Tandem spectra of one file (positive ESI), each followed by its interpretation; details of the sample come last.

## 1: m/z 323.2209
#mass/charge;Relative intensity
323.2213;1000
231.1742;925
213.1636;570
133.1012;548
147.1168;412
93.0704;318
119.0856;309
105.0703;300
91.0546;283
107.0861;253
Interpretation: Fragments: 231.1742 C16H23O+, 213.1636 C16H21+, 147.1168 C11H15+, 133.1012 C10H13+. Composition C19H31O4+; not identified further. Estimated probability 1.00. It comes off at 420 s.

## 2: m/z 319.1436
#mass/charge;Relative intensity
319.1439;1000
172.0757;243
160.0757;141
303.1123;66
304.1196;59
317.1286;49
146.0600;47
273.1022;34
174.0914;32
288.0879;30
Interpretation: Fragments: 172.0757 C11H10NO+, 160.0757 C10H10NO+, 146.0600 C9H8NO+. Composition C20H19N2O2+; not identified further. Class: Indoles and derivatives. Estimated probability 0.99. It comes off at 437 s.

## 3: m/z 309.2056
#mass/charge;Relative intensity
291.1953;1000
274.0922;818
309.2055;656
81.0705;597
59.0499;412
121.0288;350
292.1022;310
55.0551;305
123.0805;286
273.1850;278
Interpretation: Composition C18H29O4+; not identified further. Estimated probability 0.98. It comes off at 435 s.

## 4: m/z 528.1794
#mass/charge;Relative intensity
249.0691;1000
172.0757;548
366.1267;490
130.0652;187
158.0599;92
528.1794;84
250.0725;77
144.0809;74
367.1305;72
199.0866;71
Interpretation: Fragment formulas: 366.1267 C20H20N3O2S+, 249.0691 C12H13N2O2S+, 172.0757 C11H10NO+, 130.0652 C9H8N+. C26H30N3O7S+; most likely C26H29N3O7S as [M+H]+. No structure assigned. Estimated probability 0.96. It comes off at 433 s.

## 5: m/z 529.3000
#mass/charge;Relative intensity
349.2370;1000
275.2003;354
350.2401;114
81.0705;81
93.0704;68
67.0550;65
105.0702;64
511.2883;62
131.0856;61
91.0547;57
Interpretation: Composition C27H45O10+; not identified further. Estimated probability 0.95. It comes off at 439 s.

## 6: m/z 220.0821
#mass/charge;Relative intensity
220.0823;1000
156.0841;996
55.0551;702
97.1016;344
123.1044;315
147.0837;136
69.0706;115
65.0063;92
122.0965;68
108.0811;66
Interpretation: Peaks explained: 156.0841 C8H14NS+, 147.0837 C7H15OS+, 97.1016 C7H13+, 55.0551 C4H7+. Neutral formula C9H17NOS2 ([M+H]+); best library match 7-Methylsulfinylheptyl isothiocyanate, SMILES CS(=O)CCCCCCCN=C=S. (Organosulfur compounds > Sulfoxides). It comes off at 419 s.

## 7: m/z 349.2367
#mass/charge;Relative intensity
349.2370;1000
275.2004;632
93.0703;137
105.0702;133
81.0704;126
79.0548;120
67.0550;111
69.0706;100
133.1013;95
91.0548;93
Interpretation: Composition C21H33O4+; not identified further. Estimated probability 1.00. It comes off at 439 s.
Possible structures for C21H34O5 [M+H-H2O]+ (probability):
0.21 CCC=CCC1C(=O)C=CC1CCCCCCCC(=O)OCC(O)CO
0.79 something else

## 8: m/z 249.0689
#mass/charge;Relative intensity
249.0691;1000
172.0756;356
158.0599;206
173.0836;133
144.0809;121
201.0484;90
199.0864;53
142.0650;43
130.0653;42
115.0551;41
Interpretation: Assigned ions: 172.0756 C11H10NO+, 158.0599 C10H8NO+, 144.0809 C10H10N+. Composition C12H13N2O2S+; not identified further. Estimated probability 0.99. It comes off at 433 s.

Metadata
Study design: Arabidopsis Col-0 plants were locally inoculated with avirulent or virulent Pseudomonas syringae, or MgCl2 as control, to induce systemic acquired resistance. Metabolomics of local infected leaves and uninfected distal leaves was compared.
Run type: pooled QC
Study: MetaboLights MTBLS1550 - GNPS Metabolomics analysis identifies metabolites associated with systemic acquired resistance in Arabidopsis
Tags: GNPS Metabolomics MetaboLights
